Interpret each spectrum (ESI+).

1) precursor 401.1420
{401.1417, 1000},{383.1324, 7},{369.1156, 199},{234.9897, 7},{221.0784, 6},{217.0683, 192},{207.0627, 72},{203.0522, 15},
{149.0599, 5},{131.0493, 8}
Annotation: Likely formula C16H26O10 ([M+Na]+, ion C16H26NaO10+). (p = 1.00). Observed at 2.2 min.
Peak assignments: m/z 401.1417 C16H26NaO10+ precursor; m/z 369.1156 C15H22NaO9+ (CH4O lost); m/z 217.0683 C7H14NaO6+; m/z 207.0627 C9H12NaO4+; m/z 203.0522 C6H12NaO6+

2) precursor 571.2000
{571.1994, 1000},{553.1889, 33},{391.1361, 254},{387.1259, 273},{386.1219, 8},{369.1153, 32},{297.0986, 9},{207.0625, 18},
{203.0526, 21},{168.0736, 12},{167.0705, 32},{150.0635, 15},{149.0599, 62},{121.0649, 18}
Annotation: Likely formula C24H36O14 ([M+Na]+, ion C24H36NaO14+). Likely class: Prenol lipids. (p = 0.98). Observed at 2.3 min.
Peak assignments: m/z 571.1994 C24H36NaO14+ precursor; m/z 553.1889 C24H34NaO13+ (H2O lost); m/z 391.1361 C18H24NaO8+; m/z 387.1259 C15H24NaO10+; m/z 369.1153 C15H22NaO9+; m/z 207.0625 C9H12NaO4+; m/z 203.0526 C6H12NaO6+; m/z 167.0705 C9H11O3+; m/z 149.0599 C9H9O2+; m/z 121.0649 C8H9O+

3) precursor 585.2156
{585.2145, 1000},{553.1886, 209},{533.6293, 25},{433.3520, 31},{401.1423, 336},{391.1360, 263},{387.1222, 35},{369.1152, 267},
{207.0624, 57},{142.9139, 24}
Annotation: Likely formula C25H38O14 ([M+Na]+, ion C25H38NaO14+). (p = 0.96). Observed at 2.3 min.
Peak assignments: m/z 585.2145 C25H38NaO14+ precursor; m/z 553.1886 C24H34NaO13+ (CH4O lost); m/z 401.1423 C16H26NaO10+; m/z 391.1360 C18H24NaO8+; m/z 369.1152 C15H22NaO9+; m/z 207.0624 C9H12NaO4+

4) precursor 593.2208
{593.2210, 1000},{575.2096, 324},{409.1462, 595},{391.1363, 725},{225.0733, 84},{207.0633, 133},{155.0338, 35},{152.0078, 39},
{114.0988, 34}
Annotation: Likely formula C27H38O13 ([M+Na]+, ion C27H38NaO13+). (p = 0.98). Observed at 2.3 min.
Peak assignments: m/z 593.2210 C27H38NaO13+ precursor; m/z 575.2096 C27H36NaO12+ (H2O lost); m/z 409.1462 C18H26NaO9+; m/z 391.1363 C18H24NaO8+; m/z 225.0733 C9H14NaO5+; m/z 207.0633 C9H12NaO4+; m/z 155.0338 C7H7O4+

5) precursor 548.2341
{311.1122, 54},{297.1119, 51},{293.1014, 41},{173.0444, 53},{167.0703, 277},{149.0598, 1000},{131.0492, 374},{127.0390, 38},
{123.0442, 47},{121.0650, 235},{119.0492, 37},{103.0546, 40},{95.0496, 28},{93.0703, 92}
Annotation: Likely formula C24H34O13 ([M+NH4]+, ion C24H38NO13+). Likely class: Prenol lipids. (p = 0.96). Observed at 2.4 min.
Peak assignments: m/z 311.1122 C15H19O7+; m/z 297.1119 C18H17O4+; m/z 293.1014 C15H17O6+; m/z 173.0444 C7H9O5+; m/z 167.0703 C9H11O3+; m/z 149.0598 C9H9O2+; m/z 131.0492 C9H7O+; m/z 123.0442 C7H7O2+; m/z 121.0650 C8H9O+; m/z 103.0546 C8H7+; m/z 93.0703 C7H9+

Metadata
Species: Aucuba japonica
Acquired on: Orbitrap Fusion
Material: leaf
Setting: botanical garden, adult live plants
Study: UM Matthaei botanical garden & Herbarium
Tags: Plant peptides
